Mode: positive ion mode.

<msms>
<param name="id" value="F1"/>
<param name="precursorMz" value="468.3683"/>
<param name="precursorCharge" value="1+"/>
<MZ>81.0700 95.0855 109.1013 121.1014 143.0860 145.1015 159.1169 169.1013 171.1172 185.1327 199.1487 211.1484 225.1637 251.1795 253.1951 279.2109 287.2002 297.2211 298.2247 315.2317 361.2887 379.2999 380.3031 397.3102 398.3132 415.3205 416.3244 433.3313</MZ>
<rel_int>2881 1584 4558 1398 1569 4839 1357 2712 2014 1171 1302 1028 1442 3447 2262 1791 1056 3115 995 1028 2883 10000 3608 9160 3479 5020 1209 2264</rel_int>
<label>"C6H9+" "C7H11+" "C8H13+" "C9H13+" "C11H11+" "C11H13+" "C12H15+" "C13H13+" "C13H15+" "C14H17+" "C15H19+" "C16H19+" "C17H21+" "C19H23+" "C19H25+" "" "" "" "" "" "" "C27H39O+ (H11NO4 lost)" "" "C27H41O2+ (H9NO3 lost)" "" "C27H43O3+ (2 H2O + NH3 lost)" "" "C27H45O4+ (H2O + NH3 lost)"</label>
</msms>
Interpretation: Ion C27H50NO5+, likely [M+NH4]+ of C27H46O5; structure open. Likely class: Steroids and steroid derivatives. (p = 0.95). Retention time: 4.1 min.

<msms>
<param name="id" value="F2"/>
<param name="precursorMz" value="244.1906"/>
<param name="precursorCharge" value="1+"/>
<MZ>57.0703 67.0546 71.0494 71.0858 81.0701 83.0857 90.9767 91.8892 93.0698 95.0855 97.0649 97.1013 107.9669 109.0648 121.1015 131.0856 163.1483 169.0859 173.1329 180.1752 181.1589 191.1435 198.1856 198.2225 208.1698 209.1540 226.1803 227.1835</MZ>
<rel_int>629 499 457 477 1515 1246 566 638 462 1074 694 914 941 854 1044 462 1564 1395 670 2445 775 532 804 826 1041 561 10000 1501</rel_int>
<label>"C4H9+" "C5H7+" "C4H7O+" "C5H11+" "C6H9+" "C6H11+" "" "" "C7H9+" "C7H11+" "C6H9O+" "C7H13+" "" "C7H9O+" "C9H13+" "C10H11+" "C12H19+ (CH7NO3 lost)" "" "C13H17+ (H9NO3 lost)" "C12H22N+ (CH2O2 + H2O lost)" "C12H21O+ (CH5NO2 lost)" "C13H19O+ (2 H2O + NH3 lost)" "C12H24NO+ (CH2O2 lost)" "" "C13H22NO+ (2 H2O lost)" "C13H21O2+ (H2O + NH3 lost)" "C13H24NO2+ (H2O lost)" ""</label>
</msms>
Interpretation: Ion C13H26NO3+, likely [M+H]+ of C13H25NO3; structure open. Likely class: Fatty Acyls. (p = 0.94). Retention time: 4.2 min.
Candidates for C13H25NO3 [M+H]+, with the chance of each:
- 13-amino-13-oxotridecanoic acid, NC(=O)CCCCCCCCCCCC(=O)O (in silico): 0.21
- other: 0.79

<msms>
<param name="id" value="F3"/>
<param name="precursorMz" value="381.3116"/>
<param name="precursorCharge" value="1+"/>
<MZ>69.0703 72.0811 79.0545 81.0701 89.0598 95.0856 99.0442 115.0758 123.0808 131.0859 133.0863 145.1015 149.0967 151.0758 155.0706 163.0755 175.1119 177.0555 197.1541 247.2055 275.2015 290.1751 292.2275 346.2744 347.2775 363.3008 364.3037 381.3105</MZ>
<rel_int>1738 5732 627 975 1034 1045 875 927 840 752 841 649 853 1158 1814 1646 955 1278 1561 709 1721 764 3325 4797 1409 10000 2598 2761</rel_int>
<label>"C5H9+" "C4H10N+" "C6H7+" "C6H9+" "" "C7H11+" "C5H7O2+" "C6H11O2+" "C8H11O+" "C10H11+" "" "C11H13+" "C10H13O+" "C9H11O2+" "C8H11O3+" "C10H11O2+" "C12H15O+" "C10H9O3+" "C12H21O2+" "C17H27O+" "" "" "C18H30NO2+ (C4H11NO lost)" "C22H36NO2+ (H2O + NH3 lost)" "" "C22H39N2O2+ (H2O lost)" "" "precursor"</label>
</msms>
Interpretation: Ion C22H41N2O3+, likely [M+H]+ of C22H40N2O3; structure open. (p = 0.90). Retention time: 4.1 min.

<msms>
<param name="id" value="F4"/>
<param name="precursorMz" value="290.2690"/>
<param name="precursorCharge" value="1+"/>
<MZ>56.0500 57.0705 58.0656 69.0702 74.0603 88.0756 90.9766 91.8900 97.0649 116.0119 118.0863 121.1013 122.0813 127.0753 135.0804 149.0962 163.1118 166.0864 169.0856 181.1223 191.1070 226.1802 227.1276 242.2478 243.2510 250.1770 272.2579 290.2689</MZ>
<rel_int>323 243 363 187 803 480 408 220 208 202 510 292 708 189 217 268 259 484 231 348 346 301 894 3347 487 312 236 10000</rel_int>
<label>"C3H6N+" "C4H9+" "C3H8N+" "C5H9+" "C3H8NO+" "C4H10NO+" "" "" "C6H9O+" "" "C5H12NO2+" "C9H13+" "C4H12NO3+" "C7H11O2+" "" "" "" "" "" "" "" "" "" "C15H32NO+ (CH4O2 lost)" "" "" "C16H34NO2+ (H2O lost)" "precursor"</label>
</msms>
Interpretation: The ion is C16H36NO3+. (p = 0.94). Retention time: 4.2 min.
Candidates, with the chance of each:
- 16-hydroxypalmitic acid, O=C(O)CCCCCCCCCCCCCCCO as [M+NH4]+: 0.07
- N,N-bis(2-hydroxyethyl)dodecan-1-amine oxide, CCCCCCCCCCCC[N+]([O-])(CCO)CCO as [M+H]+: 0.03
- other: 0.90

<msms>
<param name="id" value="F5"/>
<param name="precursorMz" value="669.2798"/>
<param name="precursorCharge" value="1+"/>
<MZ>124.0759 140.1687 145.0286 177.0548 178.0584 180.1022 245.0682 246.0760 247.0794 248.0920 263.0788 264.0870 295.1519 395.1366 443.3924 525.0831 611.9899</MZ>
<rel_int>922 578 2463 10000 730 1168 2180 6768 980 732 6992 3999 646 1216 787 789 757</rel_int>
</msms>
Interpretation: Unknown. Retention time: 4.3 min.

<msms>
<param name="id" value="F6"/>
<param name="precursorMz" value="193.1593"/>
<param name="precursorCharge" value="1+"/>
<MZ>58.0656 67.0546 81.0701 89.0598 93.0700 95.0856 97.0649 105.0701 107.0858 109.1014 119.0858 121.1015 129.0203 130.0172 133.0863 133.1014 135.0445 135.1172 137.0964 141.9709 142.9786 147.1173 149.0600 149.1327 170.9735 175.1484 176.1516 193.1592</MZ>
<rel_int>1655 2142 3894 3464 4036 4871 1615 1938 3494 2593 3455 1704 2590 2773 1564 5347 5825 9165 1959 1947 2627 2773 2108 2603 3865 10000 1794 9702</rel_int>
<label>"" "C5H7+" "C6H9+" "" "C7H9+" "C7H11+ (C6H10O lost)" "C6H9O+ (C7H12 lost)" "C8H9+ (C5H12O lost)" "C8H11+ (C5H10O lost)" "C8H13+ (C5H8O lost)" "C9H11+ (C4H10O lost)" "C9H13+ (C4H8O lost)" "" "" "" "C10H13+ (C3H8O lost)" "" "C10H15+ (C3H6O lost)" "C9H13O+ (C4H8 lost)" "" "" "C11H15+ (C2H6O lost)" "" "C11H17+ (C2H4O lost)" "" "C13H19+ (H2O lost)" "" "precursor"</label>
</msms>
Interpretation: The ion is C13H21O+. Likely class: Prenol lipids. May be an in-source fragment. (p = 1.00). Retention time: 4.1 min.

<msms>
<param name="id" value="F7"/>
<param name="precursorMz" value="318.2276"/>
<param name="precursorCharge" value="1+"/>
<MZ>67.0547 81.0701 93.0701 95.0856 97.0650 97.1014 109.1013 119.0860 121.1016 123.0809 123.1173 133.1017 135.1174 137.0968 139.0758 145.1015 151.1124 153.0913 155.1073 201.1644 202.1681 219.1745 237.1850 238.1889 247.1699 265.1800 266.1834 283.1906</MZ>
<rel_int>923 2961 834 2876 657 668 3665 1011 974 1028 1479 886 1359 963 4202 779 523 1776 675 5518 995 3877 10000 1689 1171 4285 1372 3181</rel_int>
<label>"C5H7+" "C6H9+" "C7H9+" "C7H11+" "C6H9O+" "C7H13+" "C8H13+" "C9H11+" "C9H13+" "C8H11O+" "C9H15+" "C10H13+" "C10H15+" "C9H13O+" "C8H11O2+" "C11H13+" "C10H15O+" "C9H13O2+" "C9H15O2+" "C15H21+" "" "C15H23O+ (CH9NO4 lost)" "C15H25O2+ (CH7NO3 lost)" "" "C16H23O2+ (H9NO3 lost)" "C16H25O3+ (2 H2O + NH3 lost)" "" "C16H27O4+ (H2O + NH3 lost)"</label>
</msms>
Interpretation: The ion is C16H32NO5+. (p = 1.00). Retention time: 4.0 min.

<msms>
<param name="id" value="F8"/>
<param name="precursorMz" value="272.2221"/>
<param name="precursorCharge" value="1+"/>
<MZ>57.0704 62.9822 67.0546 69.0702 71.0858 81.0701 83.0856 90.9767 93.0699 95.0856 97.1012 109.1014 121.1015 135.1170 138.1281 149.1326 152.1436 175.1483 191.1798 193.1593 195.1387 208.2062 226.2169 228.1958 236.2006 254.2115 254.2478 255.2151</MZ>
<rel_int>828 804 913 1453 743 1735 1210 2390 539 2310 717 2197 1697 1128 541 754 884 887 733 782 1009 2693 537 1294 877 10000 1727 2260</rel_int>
<label>"C4H9+" "" "C5H7+" "C5H9+" "C5H11+" "C6H9+" "C6H11+" "" "C7H9+" "C7H11+" "C7H13+" "C8H13+" "C9H13+" "C10H15+" "C9H16N+" "C11H17+" "C10H18N+" "C13H19+ (C2H11NO3 lost)" "C14H23+ (CH7NO3 lost)" "C13H21O+ (C2H9NO2 lost)" "C12H19O2+ (C3H11NO lost)" "C14H26N+ (CH2O2 + H2O lost)" "C14H28NO+ (CH2O2 lost)" "C13H26NO2+ (C2H4O lost)" "C15H26NO+ (2 H2O lost)" "C15H28NO2+ (H2O lost)" "" ""</label>
</msms>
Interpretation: Ion C15H30NO3+, likely [M+H]+ of C15H29NO3; structure open. (p = 0.81). Retention time: 4.3 min.

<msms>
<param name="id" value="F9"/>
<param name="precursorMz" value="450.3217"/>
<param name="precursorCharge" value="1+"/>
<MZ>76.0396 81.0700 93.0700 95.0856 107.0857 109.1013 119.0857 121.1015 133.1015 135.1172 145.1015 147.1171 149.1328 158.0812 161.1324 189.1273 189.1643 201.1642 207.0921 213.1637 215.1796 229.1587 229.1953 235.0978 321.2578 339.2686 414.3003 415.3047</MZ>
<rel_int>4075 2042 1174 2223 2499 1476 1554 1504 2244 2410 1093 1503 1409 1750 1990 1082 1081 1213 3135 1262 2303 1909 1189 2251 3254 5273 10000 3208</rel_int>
<label>"C2H6NO2+" "C6H9+" "C7H9+" "C7H11+" "C8H11+" "C8H13+" "C9H11+" "C9H13+" "C10H13+" "C10H15+" "C11H13+" "C11H15+" "C11H17+" "C7H12NO3+" "C12H17+" "" "C14H21+" "C15H21+" "" "C16H21+" "C16H23+" "C16H21O+" "" "" "C24H33+" "C24H35O+" "C26H40NO3+ (2 H2O lost)" ""</label>
</msms>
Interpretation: Tentative: Glycoursodeoxycholic acid (C26H43NO5, [M+H]+), CC(CCC(=O)NCC(=O)O)C1CCC2C3C(O)CC4CC(O)CCC4(C)C3CCC12C, or a close isomer. The isomer glycodeoxycholic acid (CC(CCC(=O)NCC(=O)O)C1CCC2C3CCC4CC(O)CCC4(C)C3CC(O)C12C) fits about as well. Compound class: Lipids and lipid-like molecules / Steroids and steroid derivatives. Retention time: 4.4 min.

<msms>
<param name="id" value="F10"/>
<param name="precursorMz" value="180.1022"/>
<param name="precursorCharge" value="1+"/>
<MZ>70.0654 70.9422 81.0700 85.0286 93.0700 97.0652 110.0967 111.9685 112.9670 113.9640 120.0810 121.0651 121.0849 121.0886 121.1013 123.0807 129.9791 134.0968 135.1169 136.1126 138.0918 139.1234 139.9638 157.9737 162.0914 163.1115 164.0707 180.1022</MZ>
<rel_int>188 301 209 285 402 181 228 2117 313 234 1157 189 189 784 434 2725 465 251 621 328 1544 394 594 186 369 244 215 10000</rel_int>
<label>"C4H8N+" "" "C6H9+ (C4H5NO2 lost)" "C4H5O2+ (C6H9N lost)" "C7H9+ (C3H5NO2 lost)" "C6H9O+ (C4H5NO lost)" "C7H12N+ (C3H2O2 lost)" "" "" "" "C8H10N+ (C2H4O2 lost)" "C8H9O+ (C2H5NO lost)" "" "C8H11N+•" "C9H13+ (CHNO2 lost)" "C8H11O+ (C2H3NO lost)" "" "C9H12N+ (CH2O2 lost)" "" "C9H14N+ (CO2 lost)" "C8H12NO+ (C2H2O lost)" "" "" "" "C10H12NO+ (H2O lost)" "" "C9H10NO2+ (CH4 lost)" "precursor"</label>
</msms>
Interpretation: The ion is C10H14NO2+. (p = 1.00). Retention time: 4.2 min.

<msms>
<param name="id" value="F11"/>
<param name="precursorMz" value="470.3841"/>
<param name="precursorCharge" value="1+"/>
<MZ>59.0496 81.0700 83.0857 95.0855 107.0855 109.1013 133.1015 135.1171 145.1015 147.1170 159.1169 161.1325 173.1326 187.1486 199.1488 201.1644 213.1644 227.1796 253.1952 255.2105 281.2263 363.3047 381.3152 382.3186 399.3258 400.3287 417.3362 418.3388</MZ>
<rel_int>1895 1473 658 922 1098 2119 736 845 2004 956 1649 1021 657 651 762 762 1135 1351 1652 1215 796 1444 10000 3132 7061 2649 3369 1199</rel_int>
<label>"C3H7O+" "C6H9+" "C6H11+" "C7H11+" "C8H11+" "C8H13+" "C10H13+" "C10H15+" "C11H13+" "C11H15+" "C12H15+" "C12H17+" "C13H17+" "C14H19+" "C15H19+" "C15H21+" "C16H21+" "C17H23+" "C19H25+" "C19H27+" "" "" "C27H41O+ (H11NO4 lost)" "" "C27H43O2+ (H9NO3 lost)" "" "C27H45O3+ (2 H2O + NH3 lost)" ""</label>
</msms>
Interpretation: Ion C27H52NO5+, likely [M+NH4]+ of C27H48O5; structure open. Likely class: Steroids and steroid derivatives. (p = 0.99). Retention time: 4.3 min.
Candidates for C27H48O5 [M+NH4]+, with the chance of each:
- 5beta-Bufol, CC(CCCC(C)(O)CO)C1CCC2C3C(O)CC4CC(O)CCC4(C)C3CC(O)C12C: 0.14
- 5b-Cholestane-3a,7a,12a,24,25-pentol, CC(CCC(O)C(C)(C)O)C1CCC2C3C(O)CC4CC(O)CCC4(C)C3CC(O)C12C: 0.08
- 5b-Cholestane-3a,7a,12a,23R,25-pentol, CC(CC(O)CC(C)(C)O)C1CCC2C3C(O)CC4CC(O)CCC4(C)C3CC(O)C12C: 0.05
- 5beta-cholestane-3alpha,7alpha,12alpha,24,26-pentol, CC(CO)C(O)CCC(C)C1CCC2C3C(O)CC4CC(O)CCC4(C)C3CC(O)C12C: 0.04
- other: 0.69

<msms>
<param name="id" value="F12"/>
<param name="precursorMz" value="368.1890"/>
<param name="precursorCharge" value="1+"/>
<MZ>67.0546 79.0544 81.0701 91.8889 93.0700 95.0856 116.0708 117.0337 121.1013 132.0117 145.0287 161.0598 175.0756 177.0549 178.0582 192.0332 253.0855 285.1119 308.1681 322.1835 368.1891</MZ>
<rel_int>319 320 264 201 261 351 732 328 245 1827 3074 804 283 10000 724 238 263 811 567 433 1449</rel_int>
<label>"" "" "" "" "" "" "C5H10NO2+" "" "" "C4H6NO2S+" "C9H5O2+" "C10H9O2+" "" "C10H9O3+" "" "" "" "" "C17H26NO2S+ (C2H4O2 lost)" "C18H28NO2S+ (CH2O2 lost)" "precursor"</label>
</msms>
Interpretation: Ion C19H30NO4S+, likely [M+H]+ of C19H29NO4S; structure open. (p = 0.89). Retention time: 4.1 min.

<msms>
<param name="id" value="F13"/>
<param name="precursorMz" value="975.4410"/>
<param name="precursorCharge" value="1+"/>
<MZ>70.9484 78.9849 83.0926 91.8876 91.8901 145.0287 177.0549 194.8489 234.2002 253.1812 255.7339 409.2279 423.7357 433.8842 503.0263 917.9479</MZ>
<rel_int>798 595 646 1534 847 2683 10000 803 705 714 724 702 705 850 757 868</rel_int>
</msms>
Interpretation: No confident match or formula. Retention time: 4.0 min.

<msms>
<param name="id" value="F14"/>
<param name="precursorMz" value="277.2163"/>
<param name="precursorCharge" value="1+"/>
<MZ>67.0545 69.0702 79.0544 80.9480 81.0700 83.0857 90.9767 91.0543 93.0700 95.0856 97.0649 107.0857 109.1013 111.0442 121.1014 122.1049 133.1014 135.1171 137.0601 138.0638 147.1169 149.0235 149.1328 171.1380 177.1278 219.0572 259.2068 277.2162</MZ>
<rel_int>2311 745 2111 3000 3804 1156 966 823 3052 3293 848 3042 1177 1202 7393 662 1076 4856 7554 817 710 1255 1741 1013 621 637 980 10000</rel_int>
<label>"C5H7+" "C5H9+" "C6H7+" "" "C6H9+" "C6H11+" "" "C7H7+" "C7H9+" "C7H11+" "C6H9O+" "C8H11+" "C8H13+" "C6H7O2+" "C9H13+" "" "C10H13+" "C10H15+" "C8H9O2+" "" "C11H15+" "" "C11H17+" "C10H19O2+" "C12H17O+" "" "C18H27O+ (H2O lost)" "precursor"</label>
</msms>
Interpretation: The ion is C18H29O2+. Likely class: Fatty Acyls. (p = 1.00). Retention time: 4.4 min.

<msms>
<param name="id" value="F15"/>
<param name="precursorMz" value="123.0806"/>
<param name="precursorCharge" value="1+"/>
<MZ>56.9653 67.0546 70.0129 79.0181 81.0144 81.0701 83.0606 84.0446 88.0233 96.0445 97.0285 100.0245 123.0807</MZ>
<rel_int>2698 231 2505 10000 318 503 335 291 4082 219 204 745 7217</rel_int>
<label>"" "" "" "C5H3O+ (C3H8 lost)" "" "C6H9+ (C2H2O lost)" "" "" "" "" "" "" "precursor"</label>
</msms>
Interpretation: Ion C8H11O+, likely [M+H]+ of C8H10O; structure open. (p = 0.99). Retention time: 4.1 min.

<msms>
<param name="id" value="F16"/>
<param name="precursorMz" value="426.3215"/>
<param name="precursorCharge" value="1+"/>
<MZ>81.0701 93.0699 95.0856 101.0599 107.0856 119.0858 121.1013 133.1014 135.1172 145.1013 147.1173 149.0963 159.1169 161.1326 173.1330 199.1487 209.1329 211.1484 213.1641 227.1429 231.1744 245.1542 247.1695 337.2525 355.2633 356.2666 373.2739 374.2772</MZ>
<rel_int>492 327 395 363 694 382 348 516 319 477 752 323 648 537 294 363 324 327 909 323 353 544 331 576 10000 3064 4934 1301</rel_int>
<label>"C6H9+" "C7H9+" "C7H11+" "C5H9O2+ (*C(C)CCC(=O)O)" "C8H11+" "C9H11+" "C9H13+" "C10H13+" "C10H15+" "C11H13+" "C11H15+" "" "C12H15+" "C12H17+" "C13H17+" "C15H19+" "C16H17+" "" "C16H21+" "C16H19O+" "" "" "" "C24H33O+ (H11NO4 lost)" "C24H35O2+ (H9NO3 lost)" "" "C24H37O3+ (2 H2O + NH3 lost)" ""</label>
</msms>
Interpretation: Neutral formula C24H40O5 ([M+NH4]+); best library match cholic acid, SMILES CC(CCC(=O)O)C1CCC2C3C(O)CC4CC(O)CCC4(C)C3CC(O)C12C. Stereochemistry is not determined. Class: Lipids and lipid-like molecules > Steroids and steroid derivatives. Retention time: 4.3 min.

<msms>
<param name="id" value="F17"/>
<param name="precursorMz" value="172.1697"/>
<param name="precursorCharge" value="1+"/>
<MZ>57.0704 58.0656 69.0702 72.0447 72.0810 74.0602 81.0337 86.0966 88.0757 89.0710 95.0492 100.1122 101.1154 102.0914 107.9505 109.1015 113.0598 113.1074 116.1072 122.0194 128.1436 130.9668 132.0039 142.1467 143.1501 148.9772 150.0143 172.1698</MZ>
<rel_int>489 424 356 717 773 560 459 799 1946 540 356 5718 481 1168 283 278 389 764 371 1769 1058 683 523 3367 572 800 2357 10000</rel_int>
<label>"C4H9+" "C3H8N+" "C5H9+" "C3H6NO+" "C4H10N+" "C3H8NO+ (C7H14 lost)" "" "C5H12N+ (C5H10O lost)" "C4H10NO+ (C6H12 lost)" "" "" "C6H14N+ (C4H8O lost)" "" "C5H12NO+ (C5H10 lost)" "" "C8H13+ (C2H9NO lost)" "" "" "C6H14NO+ (C4H8 lost)" "" "C8H18N+ (C2H4O lost)" "" "" "" "" "" "" "precursor"</label>
</msms>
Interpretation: Ion C10H22NO+, likely [M+H]+ of C10H21NO; structure open. (p = 0.94). Retention time: 4.4 min.
Candidates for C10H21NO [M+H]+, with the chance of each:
- N,N-Dimethyloctanamide, CCCCCCCC(=O)N(C)C: 0.08
- N-pentylpentanamide, CCCCCNC(=O)CCCC: 0.05
- Decanamide, CCCCCCCCCC(N)=O: 0.05
- other: 0.82

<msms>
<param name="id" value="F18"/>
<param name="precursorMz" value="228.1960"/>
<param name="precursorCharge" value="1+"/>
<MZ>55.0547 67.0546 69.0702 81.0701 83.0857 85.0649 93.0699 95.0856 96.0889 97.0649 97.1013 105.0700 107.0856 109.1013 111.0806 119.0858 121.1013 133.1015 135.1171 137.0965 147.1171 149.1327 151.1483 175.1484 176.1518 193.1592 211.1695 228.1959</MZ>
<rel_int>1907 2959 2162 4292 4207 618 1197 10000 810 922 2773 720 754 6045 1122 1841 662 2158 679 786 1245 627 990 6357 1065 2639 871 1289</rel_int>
<label>"C4H7+" "C5H7+" "C5H9+" "C6H9+" "C6H11+" "C5H9O+" "C7H9+" "C7H11+" "" "C6H9O+" "C7H13+" "C8H9+" "C8H11+" "C8H13+" "C7H11O+" "C9H11+" "C9H13+" "C10H13+ (C3H13NO2 lost)" "C10H15+ (C3H11NO2 lost)" "" "C11H15+ (C2H11NO2 lost)" "C11H17+ (C2H9NO2 lost)" "C11H19+ (C2H7NO2 lost)" "C13H19+ (2 H2O + NH3 lost)" "" "C13H21O+ (H2O + NH3 lost)" "C13H23O2+ (NH3 lost)" "precursor"</label>
</msms>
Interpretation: The ion is C13H26NO2+. Likely class: Fatty Acyls. (p = 1.00). Retention time: 4.2 min.

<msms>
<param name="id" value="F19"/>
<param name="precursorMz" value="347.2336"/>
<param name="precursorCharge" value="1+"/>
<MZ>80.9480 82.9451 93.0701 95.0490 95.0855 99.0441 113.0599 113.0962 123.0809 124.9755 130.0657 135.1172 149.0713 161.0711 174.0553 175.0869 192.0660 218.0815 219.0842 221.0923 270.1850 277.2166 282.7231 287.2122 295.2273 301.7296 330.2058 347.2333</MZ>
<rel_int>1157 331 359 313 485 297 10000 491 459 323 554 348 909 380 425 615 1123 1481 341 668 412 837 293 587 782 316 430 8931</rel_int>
<label>"" "" "" "" "C7H11+" "" "C6H9O2+" "C7H13O+" "C8H11O+" "" "C9H8N+" "" "C8H9N2O+" "" "C10H8NO2+" "C10H11N2O+" "C10H10NO3+" "C12H12NO3+" "" "C11H13N2O3+" "C18H24NO+ (C2H7NO2 lost)" "C18H29O2+ (C2H2N2O lost)" "" "C18H27N2O+ (C2H4O2 lost)" "" "" "C20H28NO3+ (NH3 lost)" "precursor"</label>
</msms>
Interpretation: The ion is C20H31N2O3+. (p = 0.97). Retention time: 4.3 min.

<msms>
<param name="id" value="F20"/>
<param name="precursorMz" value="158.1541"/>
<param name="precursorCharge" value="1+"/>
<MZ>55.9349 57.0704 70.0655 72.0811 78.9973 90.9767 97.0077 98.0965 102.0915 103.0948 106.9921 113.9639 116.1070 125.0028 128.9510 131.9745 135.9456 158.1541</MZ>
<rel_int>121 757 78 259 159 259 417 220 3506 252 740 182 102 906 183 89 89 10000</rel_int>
<label>"" "C4H9+" "" "C4H10N+ (C5H10O lost)" "" "" "" "C6H12N+ (C3H8O lost)" "C5H12NO+ (C4H8 lost)" "" "" "" "" "" "" "" "" "precursor"</label>
</msms>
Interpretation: The ion is C9H20NO+. (p = 1.00). Retention time: 4.1 min.
